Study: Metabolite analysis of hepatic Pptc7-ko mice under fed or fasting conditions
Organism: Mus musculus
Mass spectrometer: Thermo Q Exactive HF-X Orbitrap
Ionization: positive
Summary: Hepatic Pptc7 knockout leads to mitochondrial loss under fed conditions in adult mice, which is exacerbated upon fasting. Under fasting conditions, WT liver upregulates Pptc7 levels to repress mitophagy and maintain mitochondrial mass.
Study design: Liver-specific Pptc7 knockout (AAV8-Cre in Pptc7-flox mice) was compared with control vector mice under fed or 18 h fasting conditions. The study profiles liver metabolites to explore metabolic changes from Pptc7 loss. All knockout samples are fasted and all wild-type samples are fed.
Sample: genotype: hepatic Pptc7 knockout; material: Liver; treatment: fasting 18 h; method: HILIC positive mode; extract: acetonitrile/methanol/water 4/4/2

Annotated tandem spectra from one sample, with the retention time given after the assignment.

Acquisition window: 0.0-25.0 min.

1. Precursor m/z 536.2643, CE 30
148.0037[877];375.2287[48];393.2392[157]
411.2499[999] "C24H36NaO4+ loss of C2H7NO3S";452.2764[46];500.2433[157]
518.2539[152];536.2645[48] "C26H43NNaO7S+ precursor"
Interpretation: Level 2: C26H43NO7S | [M+Na]+ | CC12CCC(=O)CC1CC(O)C1C2CC(O)C2(C)C(C(C)CCC(=O)NCCS(=O)(=O)O)CCC12. RT = 3.0 min

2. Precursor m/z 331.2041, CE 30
76.0222[24];95.0860[26];97.0111[52] "C5H5S+"
122.0272[27];132.0115[54] "C4H6NO2S+ loss of C12H25NO";137.0419[54] "C8H9S+ loss of C8H22N2O3"
163.1479[22];173.1325[45] "C13H17+ loss of C3H14N2O3S";175.1481[26]
191.1431[46] "C13H19O+ loss of C3H12N2O2S";210.1852[999] "C13H24NO+ loss of C3H7NO2S";225.1307[80] "C13H21OS+ loss of C3H10N2O2"
227.1460[29];234.1849[23];242.1575[26]
251.1463[234] "C15H23OS+ loss of CH8N2O2";252.1953[29];268.1728[477] "C15H26NOS+ loss of CH5NO2"
285.1993[88] "C15H29N2OS+ loss of CH2O2";286.1833[290] "C15H28NO2S+ loss of CH3NO";314.1781[280] "C16H28NO3S+ loss of NH3"
331.2048[195] "C16H31N2O3S+ precursor"
Interpretation: The ion is C16H31N2O3S+. Confidence 0.96. RT = 4.4 min

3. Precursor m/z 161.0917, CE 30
84.0449[637] "C4H6NO+ loss of C2H7NO2";101.0712[39];116.0707[110] "C5H10NO2+ loss of CH3NO"
144.0654[999] "C6H10NO3+ loss of NH3";161.0918[64] "C6H13N2O3+ precursor"
Interpretation: The ion is C6H13N2O3+. Likely class: Carboxylic acids and derivatives. Confidence 1.00. RT = 2.4 min

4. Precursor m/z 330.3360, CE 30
87.0445[5] "C4H7O2+";88.0761[19] "C4H10NO+";106.0865[24] "C4H12NO2+"
130.0862[8];148.0966[6];268.2634[5] "C17H34NO+ loss of C3H10O"
268.2989[8];270.2422[20];274.2159[13]
312.3254[34] "C20H42NO+ loss of H2O";330.3361[999] "C20H44NO2+ precursor"
Interpretation: The ion is C20H44NO2+. Confidence 0.99. RT = 1.7 min.
Possible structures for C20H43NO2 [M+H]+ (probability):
- 2-[hexadecyl(2-hydroxyethyl)amino]ethanol, CCCCCCCCCCCCCCCCN(CCO)CCO 10%
- none of these 90%

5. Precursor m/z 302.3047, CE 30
88.0762[17];106.0866[25];284.2945[40] "C18H38NO+ loss of H2O"
302.3052[999] "C18H40NO2+ precursor"
Interpretation: The ion is C18H40NO2+. Confidence 1.00. RT = 3.0 min

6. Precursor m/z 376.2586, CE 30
57.0705[18] "C4H9+";209.1281[23] "C11H17N2O2+ loss of C10H17NO";275.1751[7] "C16H23N2O2+ loss of C5H11NO"
292.2013[28] "C16H26N3O2+ loss of C5H8O";293.1853[71] "C16H25N2O3+ loss of C5H9N";302.1857[96] "C17H24N3O2+ loss of C4H10O"
358.2482[23] "C21H32N3O2+ loss of H2O";376.2589[999] "C21H34N3O3+ precursor"
Interpretation: The ion is C21H34N3O3+. Likely class: Benzene and substituted derivatives. Confidence 0.93. RT = 2.2 min

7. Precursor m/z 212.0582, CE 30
108.0116[49] "C2H6NO2S+ loss of C4H8O3";152.0375[999] "C4H10NO3S+ loss of C2H4O2";212.0584[94] "C6H14NO5S+ precursor"
Interpretation: Likely formula C6H13NO5S ([M+H]+, ion C6H14NO5S+). Confidence 1.00. RT = 2.0 min.
Possible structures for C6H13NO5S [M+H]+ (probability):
- 3-(2-sulfoethylamino)butanoic acid, CC(CC(=O)O)NCCS(=O)(=O)O 24%
- none of these 76%

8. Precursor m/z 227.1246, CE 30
114.0663[999] "C4H8N3O+ loss of C4H7N3O"
Interpretation: The ion is C8H15N6O2+. Confidence 0.96. RT = 3.6 min

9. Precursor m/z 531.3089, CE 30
119.0856[148] "C9H11+";126.0220[95] "C2H8NO3S+";195.0026[87]
207.0990[24];208.0640[35];209.1323[22]
225.1630[20];227.1427[121] "C16H19O+";235.1480[34]
253.1583[114];307.2413[21];317.2258[214]
335.2364[999];337.2736[23];352.1571[45]
353.2469[277];371.2574[57] "C24H35O3+ loss of C2H12N2O4S";378.1723[87]
460.2509[421] "C26H38NO4S+ loss of H9NO3";478.2616[413] "C26H40NO5S+ loss of 2 H2O + NH3";496.2722[139] "C26H42NO6S+ loss of H2O + NH3"
Interpretation: Likely formula C26H43NO7S ([M+NH4]+, ion C26H47N2O7S+). Likely class: Steroids and steroid derivatives. Confidence 0.96. RT = 3.0 min.
Possible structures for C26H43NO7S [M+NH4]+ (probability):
- 7-oxo-taurodeoxycholate, CC(CCC(=O)NCCS(=O)(=O)O)C1CCC2C3C(=O)CC4CC(O)CCC4(C)C3CC(O)C12C 44%
- none of these 56%

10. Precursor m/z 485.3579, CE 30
84.0812[33] "C5H10N+";102.0917[821] "C5H12NO+";123.1168[46] "C9H15+"
128.1069[57] "C7H14NO+";162.0757[18];184.1694[780] "C11H22NO+"
202.1070[84] "C9H16NO4+";256.2626[19];302.1956[232] "C15H28NO5+ loss of C11H21NO"
324.2160[24];345.2374[53];385.2689[246] "C20H37N2O5+ loss of C6H12O"
485.3578[999] "C26H49N2O6+ precursor"
Interpretation: Likely formula C26H48N2O6 ([M+H]+, ion C26H49N2O6+). Likely class: Piperidines. Confidence 0.99. RT = 1.7 min.
Possible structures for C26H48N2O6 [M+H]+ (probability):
- CC1(C)CC(OC(=O)CCC(=O)OC2CC(C)(C)N(CCO)C(C)(C)C2)CC(C)(C)N1CCO 49%
- CCON1C(C)(C)CC(OC(=O)CCC(=O)OC2CC(C)(C)N(OCC)C(C)(C)C2)CC1(C)C 5%
- none of these 46%

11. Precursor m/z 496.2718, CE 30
89.0602[34];126.0220[184] "C2H8NO3S+";199.1479[77] "C15H19+"
208.0635[55] "C7H14NO4S+";209.1322[81] "C16H17+";211.1479[37]
223.1479[35];225.1634[53] "C17H21+";227.1427[265] "C16H19O+"
235.1479[123] "C18H19+";253.1584[201] "C18H21O+";279.1741[37]
293.1893[38];307.2416[61] "C23H31+ loss of C3H11NO6S";317.2260[407] "C24H29+ loss of C2H13NO6S"
335.2365[999] "C24H31O+ loss of C2H11NO5S";352.1573[46] "C18H26NO4S+ loss of C8H16O2";353.2469[354] "C24H33O2+ loss of C2H9NO4S"
371.2575[49] "C24H35O3+ loss of C2H7NO3S";378.1727[38];460.2508[188] "C26H38NO4S+ loss of 2 H2O"
478.2617[117] "C26H40NO5S+ loss of H2O"
Interpretation: The ion is C26H42NO6S+. Likely class: Steroids and steroid derivatives. Confidence 1.00. RT = 3.0 min

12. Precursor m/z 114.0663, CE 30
72.0450[21] "C3H6NO+ loss of CH2N2";86.0717[147] "C3H8N3+ loss of CO";96.0811[7]
114.0664[999] "C4H8N3O+ precursor"
Interpretation: The ion is C4H8N3O+. May be an in-source fragment. Confidence 0.92. RT = 3.6 min

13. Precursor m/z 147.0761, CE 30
60.0288[57];60.0450[97] "C2H6NO+ loss of C3H5NO2";63.0413[44]
87.0558[241] "C3H7N2O+ loss of C2H4O2";88.0397[665] "C3H6NO2+ loss of C2H5NO";102.0553[999] "C4H8NO2+ loss of CH3NO"
122.9535[48];123.9643[285];130.0495[155] "C5H8NO3+ loss of NH3"
131.9084[46];147.0763[95] "C5H11N2O3+ precursor"
Interpretation: Level 2: Asparagine methyl ester | C5H10N2O3 | [M+H]+ | COC(=O)C(N)CC(N)=O. RT = 2.0 min

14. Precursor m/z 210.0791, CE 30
112.1122[21];130.1226[768] "C7H16NO+ loss of SO3";168.0766[74]
193.1332[16];210.0792[999] "C7H16NO4S+ precursor"
Interpretation: Likely formula C7H15NO4S ([M+H]+, ion C7H16NO4S+). Confidence 0.77. RT = 2.5 min

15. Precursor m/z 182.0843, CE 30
58.0658[162] "C3H8N+ loss of C3H8O3S";72.0814[140] "C4H10N+ loss of C2H6O3S";138.0582[8] "C4H12NO2S+ loss of C2H4O"
164.0738[28] "C6H14NO2S+ loss of H2O";182.0844[999] "C6H16NO3S+ precursor"
Interpretation: Likely formula C6H15NO3S ([M+H]+, ion C6H16NO3S+). Confidence 0.97. RT = 1.8 min.
Possible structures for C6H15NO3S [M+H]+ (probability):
- CN(C)CCS(=O)(=O)CCO (in silico) 14%
- none of these 86%

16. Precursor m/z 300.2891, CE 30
57.0705[6] "C4H9+";71.0862[6] "C5H11+";89.0603[8]
99.0444[18] "C5H7O2+";114.0916[10] "C6H12NO+ loss of C12H26O";132.1020[59] "C6H14NO2+ loss of C12H24"
136.0616[5];282.2789[54] "C18H36NO+ loss of H2O";300.2896[999] "C18H38NO2+ precursor"
Interpretation: The ion is C18H38NO2+. Confidence 1.00. RT = 4.4 min

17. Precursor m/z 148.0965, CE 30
54.0140[30];58.0657[49] "C3H8N+ loss of C3H6O3";70.0657[56] "C4H8N+ loss of C2H6O3"
85.0526[132];86.0605[78] "C4H8NO+ loss of C2H6O2";88.0761[191] "C4H10NO+ loss of C2H4O2"
100.0760[45] "C5H10NO+ loss of CH4O2";102.0916[44] "C5H12NO+ loss of CH2O2";112.0759[129] "C6H10NO+ loss of 2 H2O"
130.0862[999] "C6H12NO2+ loss of H2O";148.0967[463] "C6H14NO3+ precursor"
Interpretation: The ion is C6H14NO3+. Confidence 1.00. RT = 1.7 min
